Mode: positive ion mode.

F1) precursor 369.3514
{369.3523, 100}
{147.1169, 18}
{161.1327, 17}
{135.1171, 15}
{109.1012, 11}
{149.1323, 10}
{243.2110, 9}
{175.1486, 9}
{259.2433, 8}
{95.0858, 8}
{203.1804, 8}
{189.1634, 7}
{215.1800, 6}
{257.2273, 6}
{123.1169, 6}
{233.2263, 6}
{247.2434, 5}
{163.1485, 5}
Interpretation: The ion is C27H45+. (p = 1.00). Observed at 1697 s.
Assigned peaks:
  m/z 95.0858 C7H11+
  m/z 109.1012 C8H13+
  m/z 123.1169 C9H15+
  m/z 135.1171 C10H15+
  m/z 147.1169 C11H15+
  m/z 149.1323 C11H17+
  m/z 161.1327 C12H17+
  m/z 163.1485 C12H19+
  m/z 175.1486 C13H19+
  m/z 189.1634 C14H21+
  m/z 203.1804 C15H23+
  m/z 215.1800 C16H23+
  m/z 233.2263 C17H29+
  m/z 243.2110 C18H27+
  m/z 247.2434 C18H31+
  m/z 257.2273 C19H29+
  m/z 259.2433 C19H31+
  m/z 369.3523 precursor

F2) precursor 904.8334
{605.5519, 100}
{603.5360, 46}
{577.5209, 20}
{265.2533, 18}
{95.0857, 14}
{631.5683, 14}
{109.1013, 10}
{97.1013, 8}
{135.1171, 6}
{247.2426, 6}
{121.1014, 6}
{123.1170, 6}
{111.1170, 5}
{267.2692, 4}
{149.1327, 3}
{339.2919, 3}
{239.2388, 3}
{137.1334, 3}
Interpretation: Level 3: TG 54:2 | C57H106O6 | [M+NH4]+. Observed at 1730 s.
Assigned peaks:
  m/z 95.0857 C7H11+
  m/z 97.1013 C7H13+
  m/z 109.1013 C8H13+
  m/z 111.1170 C8H15+
  m/z 121.1014 C9H13+
  m/z 123.1170 C9H15+
  m/z 135.1171 C10H15+
  m/z 247.2426 C18H31+
  m/z 265.2533 C18H33O+
  m/z 267.2692 C18H35O+
  m/z 577.5209 C37H69O4+
  m/z 603.5360 C39H71O4+
  m/z 605.5519 C39H73O4+
  m/z 631.5683 C41H75O4+

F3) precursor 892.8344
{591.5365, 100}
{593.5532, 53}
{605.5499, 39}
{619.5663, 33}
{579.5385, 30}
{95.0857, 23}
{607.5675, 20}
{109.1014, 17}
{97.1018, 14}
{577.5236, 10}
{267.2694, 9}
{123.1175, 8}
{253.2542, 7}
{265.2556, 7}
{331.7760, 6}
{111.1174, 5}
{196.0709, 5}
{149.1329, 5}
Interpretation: Lipid: TG 53:1 (C56H106O6, [M+NH4]+). Observed at 1753 s.
Assigned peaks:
  m/z 95.0857 C7H11+
  m/z 97.1018 C7H13+
  m/z 109.1014 C8H13+
  m/z 111.1174 C8H15+
  m/z 123.1175 C9H15+
  m/z 149.1329 C11H17+
  m/z 267.2694 C18H35O+
  m/z 591.5365 C38H71O4+
  m/z 593.5532 C38H73O4+
  m/z 605.5499 C39H73O4+
  m/z 607.5675 C39H75O4+
  m/z 619.5663 C40H75O4+

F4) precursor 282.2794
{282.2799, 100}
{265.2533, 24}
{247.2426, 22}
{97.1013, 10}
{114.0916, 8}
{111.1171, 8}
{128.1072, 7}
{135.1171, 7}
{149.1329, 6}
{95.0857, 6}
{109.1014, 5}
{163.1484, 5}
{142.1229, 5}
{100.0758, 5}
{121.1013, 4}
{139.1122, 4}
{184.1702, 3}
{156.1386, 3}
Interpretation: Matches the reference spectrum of FA 18:1 amide: C18H35NO, ion [M+H]+. Observed at 1747 s.
Assigned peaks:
  m/z 95.0857 C7H11+
  m/z 97.1013 C7H13+
  m/z 100.0758 C5H10NO+
  m/z 109.1014 C8H13+
  m/z 111.1171 C8H15+
  m/z 114.0916 C6H12NO+
  m/z 121.1013 C9H13+
  m/z 128.1072 C7H14NO+
  m/z 135.1171 C10H15+
  m/z 139.1122 C9H15O+
  m/z 142.1229 C8H16NO+
  m/z 149.1329 C11H17+
  m/z 156.1386 C9H18NO+
  m/z 184.1702 C11H22NO+ (loss of C7H14)
  m/z 247.2426 C18H31+ (loss of H2O + NH3)
  m/z 265.2533 C18H33O+ (loss of NH3)
  m/z 282.2799 precursor

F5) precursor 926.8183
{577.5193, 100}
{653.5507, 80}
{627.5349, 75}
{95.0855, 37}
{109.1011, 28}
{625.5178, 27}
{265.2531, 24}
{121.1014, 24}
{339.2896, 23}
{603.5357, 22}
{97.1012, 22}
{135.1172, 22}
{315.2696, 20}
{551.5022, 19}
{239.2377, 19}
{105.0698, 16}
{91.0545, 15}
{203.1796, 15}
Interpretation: Lipid: TG 56:5 (C59H104O6, [M+NH4]+). Only the total of carbons and double bonds is known. Observed at 1690 s.
Assigned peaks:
  m/z 91.0545 C7H7+
  m/z 95.0855 C7H11+
  m/z 97.1012 C7H13+
  m/z 105.0698 C8H9+
  m/z 109.1011 C8H13+
  m/z 121.1014 C9H13+
  m/z 135.1172 C10H15+
  m/z 203.1796 C15H23+
  m/z 239.2377 C16H31O+
  m/z 265.2531 C18H33O+
  m/z 315.2696 C22H35O+
  m/z 339.2896 C21H39O3+
  m/z 577.5193 C37H69O4+
  m/z 603.5357 C39H71O4+
  m/z 627.5349 C41H71O4+
  m/z 653.5507 C43H73O4+

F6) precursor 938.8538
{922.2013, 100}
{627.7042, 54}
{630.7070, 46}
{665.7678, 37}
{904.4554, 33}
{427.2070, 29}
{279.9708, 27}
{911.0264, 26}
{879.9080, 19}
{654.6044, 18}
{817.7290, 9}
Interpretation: Unknown. Observed at 1744 s.

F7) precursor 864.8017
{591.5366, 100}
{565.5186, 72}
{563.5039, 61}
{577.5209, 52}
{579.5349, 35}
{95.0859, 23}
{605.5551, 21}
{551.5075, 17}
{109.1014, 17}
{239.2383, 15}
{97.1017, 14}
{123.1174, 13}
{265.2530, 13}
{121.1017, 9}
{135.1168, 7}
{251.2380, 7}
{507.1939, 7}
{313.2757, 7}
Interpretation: triacylglycerol; TG 51:1; C54H102O6; [M+NH4]+. Sum composition; the individual chains are not resolved. Observed at 1719 s.
Assigned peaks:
  m/z 95.0859 C7H11+
  m/z 97.1017 C7H13+
  m/z 109.1014 C8H13+
  m/z 121.1017 C9H13+
  m/z 123.1174 C9H15+
  m/z 135.1168 C10H15+
  m/z 239.2383 C16H31O+
  m/z 251.2380 C17H31O+
  m/z 265.2530 C18H33O+
  m/z 563.5039 C36H67O4+
  m/z 565.5186 C36H69O4+
  m/z 577.5209 C37H69O4+
  m/z 579.5349 C37H71O4+
  m/z 591.5366 C38H71O4+

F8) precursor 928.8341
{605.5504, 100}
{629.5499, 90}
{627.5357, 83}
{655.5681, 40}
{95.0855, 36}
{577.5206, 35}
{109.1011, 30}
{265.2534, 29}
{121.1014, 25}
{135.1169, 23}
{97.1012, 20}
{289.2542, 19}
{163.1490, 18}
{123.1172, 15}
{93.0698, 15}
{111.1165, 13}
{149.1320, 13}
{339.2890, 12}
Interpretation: Lipid: TG 56:4 (C59H106O6, [M+NH4]+). Observed at 1712 s.
Assigned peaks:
  m/z 93.0698 C7H9+
  m/z 95.0855 C7H11+
  m/z 97.1012 C7H13+
  m/z 109.1011 C8H13+
  m/z 111.1165 C8H15+
  m/z 121.1014 C9H13+
  m/z 123.1172 C9H15+
  m/z 135.1169 C10H15+
  m/z 149.1320 C11H17+
  m/z 163.1490 C12H19+
  m/z 265.2534 C18H33O+
  m/z 289.2542 C20H33O+
  m/z 339.2890 C21H39O3+
  m/z 577.5206 C37H69O4+
  m/z 605.5504 C39H73O4+
  m/z 627.5357 C41H71O4+
  m/z 629.5499 C41H73O4+
  m/z 655.5681 C43H75O4+

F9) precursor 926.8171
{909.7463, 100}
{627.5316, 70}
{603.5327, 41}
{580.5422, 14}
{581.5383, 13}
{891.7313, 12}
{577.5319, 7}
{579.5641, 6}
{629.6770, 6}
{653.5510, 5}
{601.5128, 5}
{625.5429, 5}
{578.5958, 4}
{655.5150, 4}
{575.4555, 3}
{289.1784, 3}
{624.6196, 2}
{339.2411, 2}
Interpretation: triacylglycerol; TG 56:5; C59H104O6; [M+NH4]+. Observed at 1682 s.
Assigned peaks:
  m/z 625.5429 C38H73O6+
  m/z 653.5510 C43H73O4+

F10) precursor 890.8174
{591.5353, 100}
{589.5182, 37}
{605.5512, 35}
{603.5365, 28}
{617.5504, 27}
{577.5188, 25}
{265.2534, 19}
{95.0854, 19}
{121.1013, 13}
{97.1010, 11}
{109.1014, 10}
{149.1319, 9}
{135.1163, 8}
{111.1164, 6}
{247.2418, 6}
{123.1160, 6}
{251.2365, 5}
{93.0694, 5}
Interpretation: Lipid: TG 53:2 (C56H104O6, [M+NH4]+). Only the total of carbons and double bonds is known. Observed at 1717 s.
Assigned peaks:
  m/z 93.0694 C7H9+
  m/z 95.0854 C7H11+
  m/z 97.1010 C7H13+
  m/z 109.1014 C8H13+
  m/z 111.1164 C8H15+
  m/z 121.1013 C9H13+
  m/z 135.1163 C10H15+
  m/z 149.1319 C11H17+
  m/z 247.2418 C18H31+
  m/z 251.2365 C17H31O+
  m/z 265.2534 C18H33O+
  m/z 577.5188 C37H69O4+
  m/z 589.5182 C38H69O4+
  m/z 591.5353 C38H71O4+
  m/z 603.5365 C39H71O4+
  m/z 605.5512 C39H73O4+
  m/z 617.5504 C40H73O4+

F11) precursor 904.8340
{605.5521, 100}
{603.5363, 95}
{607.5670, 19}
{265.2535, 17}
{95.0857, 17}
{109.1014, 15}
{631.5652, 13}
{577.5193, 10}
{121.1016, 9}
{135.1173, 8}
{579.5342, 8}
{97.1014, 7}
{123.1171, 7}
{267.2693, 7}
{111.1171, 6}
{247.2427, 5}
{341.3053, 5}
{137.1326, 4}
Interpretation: [M+NH4]+ of TG 54:2, C57H106O6 (rule-based lipid annotation). Observed at 1739 s.
Assigned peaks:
  m/z 95.0857 C7H11+
  m/z 97.1014 C7H13+
  m/z 109.1014 C8H13+
  m/z 111.1171 C8H15+
  m/z 121.1016 C9H13+
  m/z 123.1171 C9H15+
  m/z 135.1173 C10H15+
  m/z 247.2427 C18H31+
  m/z 265.2535 C18H33O+
  m/z 267.2693 C18H35O+
  m/z 341.3053 C21H41O3+
  m/z 577.5193 C37H69O4+
  m/z 579.5342 C37H71O4+
  m/z 603.5363 C39H71O4+
  m/z 605.5521 C39H73O4+
  m/z 607.5670 C39H75O4+
  m/z 631.5652 C41H75O4+

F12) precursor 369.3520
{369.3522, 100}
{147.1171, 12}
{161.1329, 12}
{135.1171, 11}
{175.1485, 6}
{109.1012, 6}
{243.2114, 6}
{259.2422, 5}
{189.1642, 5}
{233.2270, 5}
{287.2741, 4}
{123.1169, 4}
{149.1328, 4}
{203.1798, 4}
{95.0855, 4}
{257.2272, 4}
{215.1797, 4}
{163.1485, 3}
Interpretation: The ion is C27H45+. (p = 1.00). Observed at 1706 s.
Assigned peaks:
  m/z 95.0855 C7H11+
  m/z 109.1012 C8H13+
  m/z 123.1169 C9H15+
  m/z 135.1171 C10H15+
  m/z 147.1171 C11H15+
  m/z 149.1328 C11H17+
  m/z 161.1329 C12H17+
  m/z 163.1485 C12H19+
  m/z 175.1485 C13H19+
  m/z 189.1642 C14H21+
  m/z 203.1798 C15H23+
  m/z 215.1797 C16H23+
  m/z 233.2270 C17H29+
  m/z 243.2114 C18H27+
  m/z 257.2272 C19H29+
  m/z 259.2422 C19H31+
  m/z 287.2741 C21H35+ (loss of C6H10)
  m/z 369.3522 precursor

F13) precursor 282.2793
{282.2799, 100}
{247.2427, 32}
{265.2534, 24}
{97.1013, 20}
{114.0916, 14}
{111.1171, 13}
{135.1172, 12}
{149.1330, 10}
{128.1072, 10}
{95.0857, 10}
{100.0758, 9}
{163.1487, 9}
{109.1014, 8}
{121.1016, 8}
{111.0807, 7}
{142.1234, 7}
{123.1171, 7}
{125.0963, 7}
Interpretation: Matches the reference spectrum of FA 18:1 amide: C18H35NO, ion [M+H]+. Observed at 1705 s.
Assigned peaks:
  m/z 95.0857 C7H11+
  m/z 97.1013 C7H13+
  m/z 100.0758 C5H10NO+
  m/z 109.1014 C8H13+
  m/z 111.0807 C7H11O+
  m/z 111.1171 C8H15+
  m/z 114.0916 C6H12NO+
  m/z 121.1016 C9H13+
  m/z 123.1171 C9H15+
  m/z 125.0963 C8H13O+
  m/z 128.1072 C7H14NO+
  m/z 135.1172 C10H15+
  m/z 142.1234 C8H16NO+
  m/z 149.1330 C11H17+
  m/z 247.2427 C18H31+ (loss of H2O + NH3)
  m/z 265.2534 C18H33O+ (loss of NH3)
  m/z 282.2799 precursor

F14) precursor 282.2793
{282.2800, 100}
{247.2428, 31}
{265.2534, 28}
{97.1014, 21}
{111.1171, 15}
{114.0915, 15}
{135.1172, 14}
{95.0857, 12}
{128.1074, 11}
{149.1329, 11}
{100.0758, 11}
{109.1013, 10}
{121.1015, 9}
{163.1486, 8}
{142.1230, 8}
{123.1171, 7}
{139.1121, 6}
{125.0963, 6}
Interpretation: [M+H]+ of FA 18:1 amide, C18H35NO; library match, given at the level the spectrum supports. Observed at 1694 s.
Assigned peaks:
  m/z 95.0857 C7H11+
  m/z 97.1014 C7H13+
  m/z 100.0758 C5H10NO+
  m/z 109.1013 C8H13+
  m/z 111.1171 C8H15+
  m/z 114.0915 C6H12NO+
  m/z 121.1015 C9H13+
  m/z 123.1171 C9H15+
  m/z 125.0963 C8H13O+
  m/z 128.1074 C7H14NO+
  m/z 135.1172 C10H15+
  m/z 139.1121 C9H15O+
  m/z 142.1230 C8H16NO+
  m/z 149.1329 C11H17+
  m/z 247.2428 C18H31+ (loss of H2O + NH3)
  m/z 265.2534 C18H33O+ (loss of NH3)
  m/z 282.2800 precursor

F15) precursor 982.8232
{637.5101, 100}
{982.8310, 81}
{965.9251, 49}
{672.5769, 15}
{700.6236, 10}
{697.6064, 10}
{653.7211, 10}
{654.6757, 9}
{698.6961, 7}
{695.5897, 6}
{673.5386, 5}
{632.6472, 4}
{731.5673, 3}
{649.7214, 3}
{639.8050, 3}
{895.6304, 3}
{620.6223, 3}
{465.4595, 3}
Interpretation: Unassigned. Observed at 1681 s.

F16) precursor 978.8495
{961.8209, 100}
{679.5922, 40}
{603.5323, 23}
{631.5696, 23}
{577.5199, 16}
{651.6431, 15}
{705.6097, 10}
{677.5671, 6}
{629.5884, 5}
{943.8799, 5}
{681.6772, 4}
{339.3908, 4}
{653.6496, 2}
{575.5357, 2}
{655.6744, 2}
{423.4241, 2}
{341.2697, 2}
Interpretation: The ion is C63H112NO6+. (p = 0.91). Observed at 1692 s.
Assigned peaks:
  m/z 577.5199 C37H69O4+
  m/z 629.5884 C42H77O3+
  m/z 651.6431 C46H83O+
  m/z 679.5922 C45H77NO3+•
  m/z 961.8209 C63H109O6+ (loss of NH3)

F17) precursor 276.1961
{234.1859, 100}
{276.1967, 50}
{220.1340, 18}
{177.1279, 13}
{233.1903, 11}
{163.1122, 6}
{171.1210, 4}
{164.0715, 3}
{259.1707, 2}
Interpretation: The ion is C17H26NO2+. (p = 0.99). Observed at 1751 s.
Assigned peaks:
  m/z 163.1122 C11H15O+
  m/z 177.1279 C12H17O+ (loss of C5H9NO)
  m/z 220.1340 C13H18NO2+ (loss of C4H8)
  m/z 233.1903 C16H25O+ (loss of HNCO)
  m/z 234.1859 C15H24NO+ (loss of C2H2O)
  m/z 276.1967 precursor

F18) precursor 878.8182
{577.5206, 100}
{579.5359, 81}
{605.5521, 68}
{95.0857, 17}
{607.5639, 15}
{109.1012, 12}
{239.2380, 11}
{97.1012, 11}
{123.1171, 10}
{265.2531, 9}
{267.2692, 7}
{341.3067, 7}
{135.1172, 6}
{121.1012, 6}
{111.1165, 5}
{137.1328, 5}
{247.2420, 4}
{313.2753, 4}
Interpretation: Lipid: TG 52:1 (C55H104O6, [M+NH4]+). Sum composition; the individual chains are not resolved. Observed at 1741 s.
Assigned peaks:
  m/z 95.0857 C7H11+
  m/z 97.1012 C7H13+
  m/z 109.1012 C8H13+
  m/z 111.1165 C8H15+
  m/z 121.1012 C9H13+
  m/z 123.1171 C9H15+
  m/z 135.1172 C10H15+
  m/z 137.1328 C10H17+
  m/z 239.2380 C16H31O+
  m/z 247.2420 C18H31+
  m/z 265.2531 C18H33O+
  m/z 267.2692 C18H35O+
  m/z 313.2753 C19H37O3+
  m/z 341.3067 C21H41O3+
  m/z 577.5206 C37H69O4+
  m/z 579.5359 C37H71O4+
  m/z 605.5521 C39H73O4+

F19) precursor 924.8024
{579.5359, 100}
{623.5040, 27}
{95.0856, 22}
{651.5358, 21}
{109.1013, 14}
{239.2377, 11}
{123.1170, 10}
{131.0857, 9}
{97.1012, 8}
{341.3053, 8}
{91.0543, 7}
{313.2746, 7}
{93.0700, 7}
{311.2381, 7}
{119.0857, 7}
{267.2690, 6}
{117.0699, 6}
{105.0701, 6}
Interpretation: Lipid: TG 56:6 (C59H102O6, [M+NH4]+). Observed at 1686 s.
Assigned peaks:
  m/z 91.0543 C7H7+
  m/z 93.0700 C7H9+
  m/z 95.0856 C7H11+
  m/z 97.1012 C7H13+
  m/z 105.0701 C8H9+
  m/z 109.1013 C8H13+
  m/z 117.0699 C9H9+
  m/z 119.0857 C9H11+
  m/z 123.1170 C9H15+
  m/z 131.0857 C10H11+
  m/z 239.2377 C16H31O+
  m/z 267.2690 C18H35O+
  m/z 311.2381 C22H31O+
  m/z 313.2746 C19H37O3+
  m/z 341.3053 C21H41O3+
  m/z 579.5359 C37H71O4+
  m/z 623.5040 C41H67O4+
  m/z 651.5358 C43H71O4+

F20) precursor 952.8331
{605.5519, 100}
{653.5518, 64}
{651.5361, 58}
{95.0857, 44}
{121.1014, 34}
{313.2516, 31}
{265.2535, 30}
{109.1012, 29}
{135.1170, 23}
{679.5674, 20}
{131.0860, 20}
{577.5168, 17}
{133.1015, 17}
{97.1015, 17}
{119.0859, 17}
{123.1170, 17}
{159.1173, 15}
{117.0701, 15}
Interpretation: triacylglycerol; TG 58:6; C61H106O6; [M+NH4]+. Observed at 1693 s.
Assigned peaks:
  m/z 95.0857 C7H11+
  m/z 97.1015 C7H13+
  m/z 109.1012 C8H13+
  m/z 117.0701 C9H9+
  m/z 119.0859 C9H11+
  m/z 121.1014 C9H13+
  m/z 123.1170 C9H15+
  m/z 131.0860 C10H11+
  m/z 133.1015 C10H13+
  m/z 135.1170 C10H15+
  m/z 159.1173 C12H15+
  m/z 265.2535 C18H33O+
  m/z 605.5519 C39H73O4+
  m/z 651.5361 C43H71O4+
  m/z 653.5518 C43H73O4+
  m/z 679.5674 C45H75O4+

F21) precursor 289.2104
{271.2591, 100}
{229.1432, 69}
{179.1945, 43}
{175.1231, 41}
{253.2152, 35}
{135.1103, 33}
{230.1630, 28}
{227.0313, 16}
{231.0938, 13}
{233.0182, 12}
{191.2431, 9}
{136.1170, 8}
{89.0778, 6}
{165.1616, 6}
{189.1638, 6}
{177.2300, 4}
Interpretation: Unassigned. Observed at 1764 s.

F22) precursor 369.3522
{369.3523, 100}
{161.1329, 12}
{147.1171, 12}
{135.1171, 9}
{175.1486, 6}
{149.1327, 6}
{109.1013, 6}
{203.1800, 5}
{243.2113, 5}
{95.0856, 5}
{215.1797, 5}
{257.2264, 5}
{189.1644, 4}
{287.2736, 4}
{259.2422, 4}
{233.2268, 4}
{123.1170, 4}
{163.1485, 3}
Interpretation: The ion is C27H45+. Likely class: Steroids and steroid derivatives. (p = 1.00). Observed at 1761 s.
Assigned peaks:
  m/z 95.0856 C7H11+
  m/z 109.1013 C8H13+
  m/z 123.1170 C9H15+
  m/z 135.1171 C10H15+
  m/z 147.1171 C11H15+
  m/z 149.1327 C11H17+
  m/z 161.1329 C12H17+
  m/z 163.1485 C12H19+
  m/z 175.1486 C13H19+
  m/z 189.1644 C14H21+
  m/z 203.1800 C15H23+
  m/z 215.1797 C16H23+
  m/z 233.2268 C17H29+
  m/z 243.2113 C18H27+
  m/z 257.2264 C19H29+
  m/z 259.2422 C19H31+
  m/z 287.2736 C21H35+ (loss of C6H10)
  m/z 369.3523 precursor

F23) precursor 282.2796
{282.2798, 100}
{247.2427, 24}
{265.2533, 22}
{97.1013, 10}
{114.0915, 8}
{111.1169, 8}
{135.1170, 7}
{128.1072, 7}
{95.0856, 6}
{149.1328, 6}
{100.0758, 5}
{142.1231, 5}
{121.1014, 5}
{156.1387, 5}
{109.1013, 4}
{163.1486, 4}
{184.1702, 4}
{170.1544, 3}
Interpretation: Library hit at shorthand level: FA 18:1 amide | C18H35NO | [M+H]+. The chain is known only by its carbons and double bonds. Observed at 1758 s.
Assigned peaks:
  m/z 95.0856 C7H11+
  m/z 97.1013 C7H13+
  m/z 100.0758 C5H10NO+
  m/z 109.1013 C8H13+
  m/z 111.1169 C8H15+
  m/z 114.0915 C6H12NO+
  m/z 121.1014 C9H13+
  m/z 128.1072 C7H14NO+
  m/z 135.1170 C10H15+
  m/z 142.1231 C8H16NO+
  m/z 149.1328 C11H17+
  m/z 156.1387 C9H18NO+
  m/z 170.1544 C10H20NO+
  m/z 184.1702 C11H22NO+ (loss of C7H14)
  m/z 247.2427 C18H31+ (loss of H2O + NH3)
  m/z 265.2533 C18H33O+ (loss of NH3)
  m/z 282.2798 precursor

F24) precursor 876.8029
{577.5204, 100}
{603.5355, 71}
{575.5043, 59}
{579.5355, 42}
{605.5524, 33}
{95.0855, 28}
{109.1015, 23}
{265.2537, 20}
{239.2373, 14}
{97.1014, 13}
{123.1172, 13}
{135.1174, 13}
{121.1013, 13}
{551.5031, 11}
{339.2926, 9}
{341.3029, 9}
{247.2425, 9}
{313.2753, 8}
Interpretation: triacylglycerol; TG 52:2; C55H102O6; [M+NH4]+. Observed at 1710 s.
Assigned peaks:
  m/z 95.0855 C7H11+
  m/z 97.1014 C7H13+
  m/z 109.1015 C8H13+
  m/z 121.1013 C9H13+
  m/z 123.1172 C9H15+
  m/z 135.1174 C10H15+
  m/z 239.2373 C16H31O+
  m/z 247.2425 C18H31+
  m/z 265.2537 C18H33O+
  m/z 313.2753 C19H37O3+
  m/z 551.5031 C35H67O4+
  m/z 575.5043 C37H67O4+
  m/z 577.5204 C37H69O4+
  m/z 579.5355 C37H71O4+
  m/z 603.5355 C39H71O4+
  m/z 605.5524 C39H73O4+

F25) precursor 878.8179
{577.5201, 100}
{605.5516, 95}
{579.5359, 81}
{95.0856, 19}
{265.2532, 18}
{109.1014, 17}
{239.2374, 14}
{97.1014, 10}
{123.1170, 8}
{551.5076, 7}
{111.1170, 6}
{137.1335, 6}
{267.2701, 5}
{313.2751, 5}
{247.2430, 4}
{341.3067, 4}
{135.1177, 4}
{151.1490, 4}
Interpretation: Lipid: TG 52:1 (C55H104O6, [M+NH4]+). Observed at 1732 s.
Assigned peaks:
  m/z 95.0856 C7H11+
  m/z 97.1014 C7H13+
  m/z 109.1014 C8H13+
  m/z 111.1170 C8H15+
  m/z 123.1170 C9H15+
  m/z 137.1335 C10H17+
  m/z 239.2374 C16H31O+
  m/z 247.2430 C18H31+
  m/z 265.2532 C18H33O+
  m/z 313.2751 C19H37O3+
  m/z 341.3067 C21H41O3+
  m/z 577.5201 C37H69O4+
  m/z 579.5359 C37H71O4+
  m/z 605.5516 C39H73O4+

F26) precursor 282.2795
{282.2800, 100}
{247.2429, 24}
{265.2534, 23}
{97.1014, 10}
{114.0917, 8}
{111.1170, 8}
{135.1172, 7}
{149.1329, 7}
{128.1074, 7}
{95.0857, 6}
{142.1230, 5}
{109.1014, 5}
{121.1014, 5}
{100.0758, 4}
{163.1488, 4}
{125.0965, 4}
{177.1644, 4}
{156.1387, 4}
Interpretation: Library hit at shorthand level: FA 18:1 amide | C18H35NO | [M+H]+. The chain is known only by its carbons and double bonds. Observed at 1715 s.
Assigned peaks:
  m/z 95.0857 C7H11+
  m/z 97.1014 C7H13+
  m/z 100.0758 C5H10NO+
  m/z 109.1014 C8H13+
  m/z 111.1170 C8H15+
  m/z 114.0917 C6H12NO+
  m/z 121.1014 C9H13+
  m/z 125.0965 C8H13O+
  m/z 128.1074 C7H14NO+
  m/z 135.1172 C10H15+
  m/z 142.1230 C8H16NO+
  m/z 149.1329 C11H17+
  m/z 156.1387 C9H18NO+
  m/z 247.2429 C18H31+ (loss of H2O + NH3)
  m/z 265.2534 C18H33O+ (loss of NH3)
  m/z 282.2800 precursor

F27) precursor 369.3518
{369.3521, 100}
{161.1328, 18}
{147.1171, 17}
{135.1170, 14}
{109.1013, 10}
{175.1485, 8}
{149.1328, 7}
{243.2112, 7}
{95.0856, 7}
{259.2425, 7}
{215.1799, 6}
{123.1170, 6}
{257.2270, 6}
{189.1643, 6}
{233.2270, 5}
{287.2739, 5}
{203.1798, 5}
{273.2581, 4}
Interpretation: The ion is C27H45+. (p = 1.00). Observed at 1686 s.
Assigned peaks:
  m/z 95.0856 C7H11+
  m/z 109.1013 C8H13+
  m/z 123.1170 C9H15+
  m/z 135.1170 C10H15+
  m/z 147.1171 C11H15+
  m/z 149.1328 C11H17+
  m/z 161.1328 C12H17+
  m/z 175.1485 C13H19+
  m/z 189.1643 C14H21+
  m/z 203.1798 C15H23+
  m/z 215.1799 C16H23+
  m/z 233.2270 C17H29+
  m/z 243.2112 C18H27+
  m/z 257.2270 C19H29+
  m/z 259.2425 C19H31+
  m/z 273.2581 C20H33+ (loss of C7H12)
  m/z 287.2739 C21H35+ (loss of C6H10)
  m/z 369.3521 precursor

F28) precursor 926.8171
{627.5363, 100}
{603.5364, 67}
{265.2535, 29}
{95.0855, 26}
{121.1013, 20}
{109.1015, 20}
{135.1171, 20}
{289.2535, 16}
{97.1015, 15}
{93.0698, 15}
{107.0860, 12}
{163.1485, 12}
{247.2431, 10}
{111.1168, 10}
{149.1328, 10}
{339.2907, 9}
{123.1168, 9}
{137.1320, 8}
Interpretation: triacylglycerol; TG 56:5; C59H104O6; [M+NH4]+. Only the total of carbons and double bonds is known. Observed at 1681 s.
Assigned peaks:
  m/z 93.0698 C7H9+
  m/z 95.0855 C7H11+
  m/z 97.1015 C7H13+
  m/z 107.0860 C8H11+
  m/z 109.1015 C8H13+
  m/z 111.1168 C8H15+
  m/z 121.1013 C9H13+
  m/z 123.1168 C9H15+
  m/z 135.1171 C10H15+
  m/z 137.1320 C10H17+
  m/z 149.1328 C11H17+
  m/z 163.1485 C12H19+
  m/z 247.2431 C18H31+
  m/z 265.2535 C18H33O+
  m/z 289.2535 C20H33O+
  m/z 339.2907 C21H39O3+
  m/z 603.5364 C39H71O4+
  m/z 627.5363 C41H71O4+

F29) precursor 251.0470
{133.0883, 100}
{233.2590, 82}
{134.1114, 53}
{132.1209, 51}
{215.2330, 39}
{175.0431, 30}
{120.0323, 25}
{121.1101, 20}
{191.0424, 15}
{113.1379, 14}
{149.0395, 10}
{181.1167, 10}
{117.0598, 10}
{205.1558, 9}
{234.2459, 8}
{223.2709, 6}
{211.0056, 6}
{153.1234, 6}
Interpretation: Unknown. Observed at 1724 s.

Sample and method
Species: Homo sapiens
MS platform: LTQ Orbitrap Velos
Study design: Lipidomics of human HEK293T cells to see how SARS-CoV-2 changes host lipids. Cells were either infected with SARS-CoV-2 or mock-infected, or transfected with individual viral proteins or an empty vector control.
Treatment: SARS-CoV-2 infection (USA-WA1/2020)
Material: cells
Strain: HEK293T-ACE2
Study: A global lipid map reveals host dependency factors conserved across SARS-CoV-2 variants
